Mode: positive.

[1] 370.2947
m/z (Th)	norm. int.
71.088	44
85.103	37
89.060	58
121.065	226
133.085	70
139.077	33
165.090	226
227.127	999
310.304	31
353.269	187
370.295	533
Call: C21H40NO4+; most likely C21H36O4 as [M+NH4]+. No structure assigned. Retention 1.7 min.
Peak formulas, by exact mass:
  121.065 C8H9O+
  227.127 C12H19O4+ (C9H21N lost)
  353.269 C21H37O4+ (NH3 lost)
  370.295 C21H40NO4+ precursor
Possible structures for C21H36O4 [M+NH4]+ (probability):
  CCCCCCC(C)(C)c1ccc(OCCOCCOCCO)cc1, p=0.43
  2-[2-[2-(4-nonylphenoxy)ethoxy]ethoxy]ethanol, CCCCCCCCCc1ccc(OCCOCCOCCO)cc1, p=0.03
  other, p=0.54

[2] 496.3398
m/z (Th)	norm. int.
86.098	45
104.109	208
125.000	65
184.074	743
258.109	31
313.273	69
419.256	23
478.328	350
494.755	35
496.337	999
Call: Level 3: LPC 16:0 | C24H50NO7P | [M+H]+. Retention 1.7 min.
Peak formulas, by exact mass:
  125.000 C2H6O4P+
  184.074 C5H15NO4P+
  258.109 C8H21NO6P+
  313.273 C19H37O3+ (C5H14NO4P lost)
  478.328 C24H49NO6P+ (H2O lost)
  496.337 C24H51NO7P+ precursor

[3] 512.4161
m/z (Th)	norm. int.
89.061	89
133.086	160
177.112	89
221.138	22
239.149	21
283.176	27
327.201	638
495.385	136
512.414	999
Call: C26H58NO8+; most likely C26H54O8 as [M+NH4]+. No structure assigned. Retention 1.7 min.
Peak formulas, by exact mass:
  89.061 C4H9O2+
  133.086 C6H13O3+
  177.112 C8H17O4+
  283.176 C12H27O7+
  327.201 C14H31O8+ (C12H27N lost)
  512.414 C26H58NO8+ precursor
Possible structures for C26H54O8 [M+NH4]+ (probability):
  Dodecylheptaglycol, CCCCCCCCCCCCOCCOCCOCCOCCOCCOCCOCCO, p=0.18
  CCCCCCCCCCC(C)OCCOCCOCCOCCOCCOCCOCCO (in silico), p=0.07
  CCCCCCCC(CCCC)OCCOCCOCCOCCOCCOCCOCCO, p=0.06
  other, p=0.69

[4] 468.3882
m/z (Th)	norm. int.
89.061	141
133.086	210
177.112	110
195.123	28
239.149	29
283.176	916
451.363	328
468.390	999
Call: C24H54NO7+; most likely C24H50O7 as [M+NH4]+. No structure assigned. Retention 1.8 min.
Peak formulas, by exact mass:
  283.176 C12H27O7+ (C12H27N lost)
  451.363 C24H51O7+ (NH3 lost)
  468.390 C24H54NO7+ precursor
Possible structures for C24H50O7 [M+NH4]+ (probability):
  Hexaethylene glycol monododecyl ether, CCCCCCCCCCCCOCCOCCOCCOCCOCCOCCO, p=0.45
  CCCCCCCCCCC(C)OCCOCCOCCOCCOCCOCCO (in silico), p=0.04
  CCCCCCCC(CCCC)OCCOCCOCCOCCOCCOCCO, p=0.03
  other, p=0.48

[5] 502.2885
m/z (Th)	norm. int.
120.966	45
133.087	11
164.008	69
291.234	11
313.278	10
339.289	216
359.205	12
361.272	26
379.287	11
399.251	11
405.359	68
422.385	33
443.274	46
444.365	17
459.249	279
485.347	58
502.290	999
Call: C23H46NNaO7P+; most likely C23H46NO7P as [M+Na]+. No structure assigned. Retention 1.8 min.
Peak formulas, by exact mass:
  164.008 C2H8NNaO4P+
  361.272 C21H38NaO3+ (C2H8NO4P lost)
  459.249 C21H41NaO7P+ (C2H5N lost)
  502.290 C23H46NNaO7P+ precursor

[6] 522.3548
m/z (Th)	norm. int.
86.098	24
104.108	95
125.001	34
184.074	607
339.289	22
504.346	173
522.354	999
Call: [M+H]+ of LPC 18:1, C26H52NO7P (rule-based lipid annotation). The chain is known only by its carbons and double bonds. Retention 1.8 min.
Peak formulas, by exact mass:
  104.108 C5H14NO+
  125.001 C2H6O4P+
  184.074 C5H15NO4P+
  504.346 C26H51NO6P+ (H2O lost)
  522.354 C26H53NO7P+ precursor

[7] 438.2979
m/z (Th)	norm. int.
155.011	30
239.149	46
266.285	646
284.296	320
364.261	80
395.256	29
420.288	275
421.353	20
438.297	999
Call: C21H44NO6P, seen as [M+H]+: LPE O-16:1. The chain is known only by its carbons and double bonds. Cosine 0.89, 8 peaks. Retention 2.1 min.
Peak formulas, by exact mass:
  155.011 C3H8O5P+
  266.285 C18H36N+ (C3H9O6P lost)
  284.296 C18H38NO+ (C3H7O5P lost)
  364.261 C18H39NO4P+ (C3H6O2 lost)
  420.288 C21H43NO5P+ (H2O lost)
  438.297 C21H45NO6P+ precursor

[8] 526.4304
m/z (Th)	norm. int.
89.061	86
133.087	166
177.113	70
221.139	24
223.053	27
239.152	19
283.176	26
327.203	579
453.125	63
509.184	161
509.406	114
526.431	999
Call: C27H60NO8+; most likely C27H56O8 as [M+NH4]+. No structure assigned. Class: Organooxygen compounds. Retention 2.1 min.
Peak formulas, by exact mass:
  283.176 C12H27O7+
  327.203 C14H31O8+ (C13H29N lost)
  509.406 C27H57O8+ (NH3 lost)
  526.431 C27H60NO8+ precursor

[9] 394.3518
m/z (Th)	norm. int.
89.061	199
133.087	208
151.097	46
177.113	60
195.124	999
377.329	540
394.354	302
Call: C21H48NO5+; most likely C21H44O5 as [M+NH4]+. No structure assigned. Retention 2.2 min.
Peak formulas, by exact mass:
  151.097 C6H15O4+
  195.124 C8H19O5+ (C13H29N lost)
  377.329 C21H45O5+ (NH3 lost)
  394.354 C21H48NO5+ precursor
Possible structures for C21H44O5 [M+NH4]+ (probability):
  2-[2-[2-(2-tridecoxyethoxy)ethoxy]ethoxy]ethanol, CCCCCCCCCCCCCOCCOCCOCCOCCO, p=0.26
  2-[2-[2-[2-(11-methyldodecoxy)ethoxy]ethoxy]ethoxy]ethanol, CC(C)CCCCCCCCCCOCCOCCOCCOCCO, p=0.03
  other, p=0.71

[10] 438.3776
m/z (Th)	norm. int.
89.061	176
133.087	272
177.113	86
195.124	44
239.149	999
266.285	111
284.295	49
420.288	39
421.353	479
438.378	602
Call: C23H52NO6+; most likely C23H48O6 as [M+NH4]+. No structure assigned. Retention 2.2 min.
Peak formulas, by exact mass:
  195.124 C8H19O5+
  239.149 C10H23O6+ (C13H29N lost)
  421.353 C23H49O6+ (NH3 lost)
  438.378 C23H52NO6+ precursor
Possible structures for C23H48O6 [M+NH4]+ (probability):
  2-[2-[2-[2-(2-tridecoxyethoxy)ethoxy]ethoxy]ethoxy]ethanol, CCCCCCCCCCCCCOCCOCCOCCOCCOCCO, p=0.20
  CCCCCCCCCCCC(C)OCCOCCOCCOCCOCCO (in silico), p=0.08
  CC(C)CC(C)CCCC(C)CCOCCOCCOCCOCCOCCO, p=0.03
  other, p=0.69

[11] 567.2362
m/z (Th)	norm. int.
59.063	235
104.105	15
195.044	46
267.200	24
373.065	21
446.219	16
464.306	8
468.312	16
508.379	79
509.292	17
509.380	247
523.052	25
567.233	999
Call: Not annotated. Retention 2.2 min.

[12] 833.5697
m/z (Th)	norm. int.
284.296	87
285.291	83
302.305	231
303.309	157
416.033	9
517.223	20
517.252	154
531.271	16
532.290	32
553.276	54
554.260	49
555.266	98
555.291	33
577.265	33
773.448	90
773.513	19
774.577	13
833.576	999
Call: Unassigned. Retention 2.3 min.

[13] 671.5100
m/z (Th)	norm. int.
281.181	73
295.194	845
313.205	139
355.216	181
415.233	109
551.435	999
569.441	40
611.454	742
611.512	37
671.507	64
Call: Not annotated. Retention 2.3 min.

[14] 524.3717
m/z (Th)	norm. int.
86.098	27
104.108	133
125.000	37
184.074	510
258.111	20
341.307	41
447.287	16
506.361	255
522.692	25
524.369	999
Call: Level 3: LPC 18:0 | C26H54NO7P | [M+H]+. Retention 2.5 min.
Peak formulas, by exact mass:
  86.098 C5H12N+
  104.108 C5H14NO+
  125.000 C2H6O4P+
  184.074 C5H15NO4P+
  341.307 C21H41O3+ (C5H14NO4P lost)
  506.361 C26H53NO6P+ (H2O lost)
  524.369 C26H55NO7P+ precursor

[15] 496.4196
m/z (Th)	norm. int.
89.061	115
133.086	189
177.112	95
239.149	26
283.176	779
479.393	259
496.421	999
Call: C26H58NO7+; most likely C26H54O7 as [M+NH4]+. No structure assigned. Class: Organooxygen compounds. Retention 2.6 min.
Peak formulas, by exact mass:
  283.176 C12H27O7+
  479.393 C26H55O7+ (NH3 lost)
  496.421 C26H58NO7+ precursor
Possible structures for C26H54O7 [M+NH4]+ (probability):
  3,6,9,12,15,18-Hexaoxadotriacontan-1-ol, CCCCCCCCCCCCCCOCCOCCOCCOCCOCCOCCO, p=0.30
  CCCCCCCCCCCCC(C)OCCOCCOCCOCCOCCOCCO (in silico), p=0.07
  other, p=0.63

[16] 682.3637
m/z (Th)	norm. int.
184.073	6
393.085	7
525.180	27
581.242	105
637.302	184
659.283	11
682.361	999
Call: Unknown. Retention 2.7 min.

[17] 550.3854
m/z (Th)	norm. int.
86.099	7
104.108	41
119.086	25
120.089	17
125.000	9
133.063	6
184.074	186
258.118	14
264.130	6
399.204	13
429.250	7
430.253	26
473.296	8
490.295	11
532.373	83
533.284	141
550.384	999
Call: lysophosphatidylcholine; LPC 20:1; C28H56NO7P; [M+H]+. Double-bond position and branching are not determined. Retention 2.7 min.
Peak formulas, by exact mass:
  104.108 C5H14NO+
  119.086 C9H11+
  125.000 C2H6O4P+
  184.074 C5H15NO4P+
  550.384 C28H57NO7P+ precursor

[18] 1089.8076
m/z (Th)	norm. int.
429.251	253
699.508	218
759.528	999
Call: No annotation. Retention 2.8 min.

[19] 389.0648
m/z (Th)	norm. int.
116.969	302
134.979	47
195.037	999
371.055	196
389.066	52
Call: Unassigned. Retention 2.9 min.

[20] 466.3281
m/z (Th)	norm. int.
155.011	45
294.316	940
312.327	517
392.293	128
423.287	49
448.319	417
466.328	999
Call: C23H49NO6P+; most likely C23H48NO6P as [M+H]+. No structure assigned. Class: Glycerophospholipids. Retention 3.0 min.
Peak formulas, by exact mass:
  155.011 C3H8O5P+
  294.316 C20H40N+ (C3H9O6P lost)
  312.327 C20H42NO+ (C3H7O5P lost)
  392.293 C20H43NO4P+ (C3H6O2 lost)
  423.287 C21H44O6P+ (C2H5N lost)
  448.319 C23H47NO5P+ (H2O lost)
  466.328 C23H49NO6P+ precursor

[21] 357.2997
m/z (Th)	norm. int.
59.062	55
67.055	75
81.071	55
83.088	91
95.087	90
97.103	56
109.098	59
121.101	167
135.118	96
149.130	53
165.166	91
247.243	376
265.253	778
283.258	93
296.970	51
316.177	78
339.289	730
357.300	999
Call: C21H41O4+; most likely C21H40O4 as [M+H]+. No structure assigned. Retention 3.0 min.
Peak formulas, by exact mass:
  67.055 C5H7+
  97.103 C7H13+
  121.101 C9H13+
  135.118 C10H15+
  247.243 C18H31+ (C3H10O4 lost)
  265.253 C18H33O+ (C3H8O3 lost)
  339.289 C21H39O3+ (H2O lost)
  357.300 C21H41O4+ precursor

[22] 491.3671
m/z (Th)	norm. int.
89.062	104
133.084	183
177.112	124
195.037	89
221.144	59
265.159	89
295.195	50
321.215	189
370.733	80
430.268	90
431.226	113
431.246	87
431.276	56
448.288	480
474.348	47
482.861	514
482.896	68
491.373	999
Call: No annotation. Retention 3.0 min.

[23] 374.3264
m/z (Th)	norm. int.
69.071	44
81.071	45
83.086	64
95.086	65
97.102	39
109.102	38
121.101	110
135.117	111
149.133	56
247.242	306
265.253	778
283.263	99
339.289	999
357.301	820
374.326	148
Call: Lipid MG 18:1 (C21H40O4, [M+NH4]+); chains and positions are not fixed. Retention 3.2 min.
Peak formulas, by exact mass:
  69.071 C5H9+
  81.071 C6H9+
  83.086 C6H11+
  95.086 C7H11+
  121.101 C9H13+
  135.117 C10H15+
  149.133 C11H17+
  247.242 C18H31+ (C3H13NO4 lost)
  265.253 C18H33O+ (C3H11NO3 lost)
  283.263 C18H35O2+ (C3H9NO2 lost)
  339.289 C21H39O3+ (H2O + NH3 lost)
  357.301 C21H41O4+ (NH3 lost)
  374.326 C21H44NO4+ precursor

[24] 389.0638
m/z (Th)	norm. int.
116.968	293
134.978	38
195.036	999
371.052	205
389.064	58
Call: Unknown. Retention 3.2 min.

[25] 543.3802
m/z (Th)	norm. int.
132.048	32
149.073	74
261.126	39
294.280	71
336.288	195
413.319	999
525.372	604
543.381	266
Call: C29H55N2O5S+; most likely C29H54N2O5S as [M+H]+. No structure assigned. Retention 3.4 min.
Peak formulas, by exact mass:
  294.280 C19H36NO+
  336.288 C21H38NO2+
  525.372 C29H53N2O4S+ (H2O lost)
  543.381 C29H55N2O5S+ precursor
Possible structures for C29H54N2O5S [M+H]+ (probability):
  CCCCCCCCC=CCCCCCCCC(=O)SCCNC(=O)CCNC(=O)C(O)C(C)(C)CO (in silico), p=0.17
  other, p=0.83

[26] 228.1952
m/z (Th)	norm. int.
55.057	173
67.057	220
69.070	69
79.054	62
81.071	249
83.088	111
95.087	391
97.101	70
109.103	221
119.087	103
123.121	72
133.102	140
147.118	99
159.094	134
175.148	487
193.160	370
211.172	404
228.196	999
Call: The ion is C13H26NO2+. Retention 3.4 min.
Peak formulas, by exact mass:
  69.070 C5H9+ (C8H17NO2 lost)
  79.054 C6H7+ (C7H19NO2 lost)
  81.071 C6H9+ (C7H17NO2 lost)
  95.087 C7H11+ (C6H15NO2 lost)
  97.101 C7H13+ (C6H13NO2 lost)
  119.087 C9H11+ (C4H15NO2 lost)
  133.102 C10H13+ (C3H13NO2 lost)
  147.118 C11H15+ (C2H11NO2 lost)
  175.148 C13H19+ (2 H2O + NH3 lost)
  193.160 C13H21O+ (H2O + NH3 lost)
  228.196 C13H26NO2+ precursor

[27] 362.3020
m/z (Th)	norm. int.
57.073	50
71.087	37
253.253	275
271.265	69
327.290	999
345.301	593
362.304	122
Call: Not annotated. Retention 3.4 min.

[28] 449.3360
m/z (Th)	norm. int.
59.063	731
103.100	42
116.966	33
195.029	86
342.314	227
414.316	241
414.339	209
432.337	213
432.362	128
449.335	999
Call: No confident match or formula. Retention 3.5 min.

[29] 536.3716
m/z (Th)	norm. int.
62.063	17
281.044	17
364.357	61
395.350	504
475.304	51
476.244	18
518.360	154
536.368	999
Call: Fragments are those of a lysophosphatidylethanolamine. Mass fits LPE 22:1, C27H54NO7P, as [M+H]+. The chain is known only by its carbons and double bonds. Retention 3.7 min.
Peak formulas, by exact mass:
  364.357 C24H46NO+ (C3H9O6P lost)
  395.350 C25H47O3+ (C2H8NO4P lost)
  518.360 C27H53NO6P+ (H2O lost)
  536.368 C27H55NO7P+ precursor

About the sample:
Organism: Mus musculus
This injection: material: sciatic nerve; genotype: wild type; strain: BTBR; method: QTOF positive mode; treatment: control diet; time: 36 weeks of age
Dataset: Metabolomics Workbench ST000780 - GNPS - High fat diet and sciatic nerves functions
Keywords: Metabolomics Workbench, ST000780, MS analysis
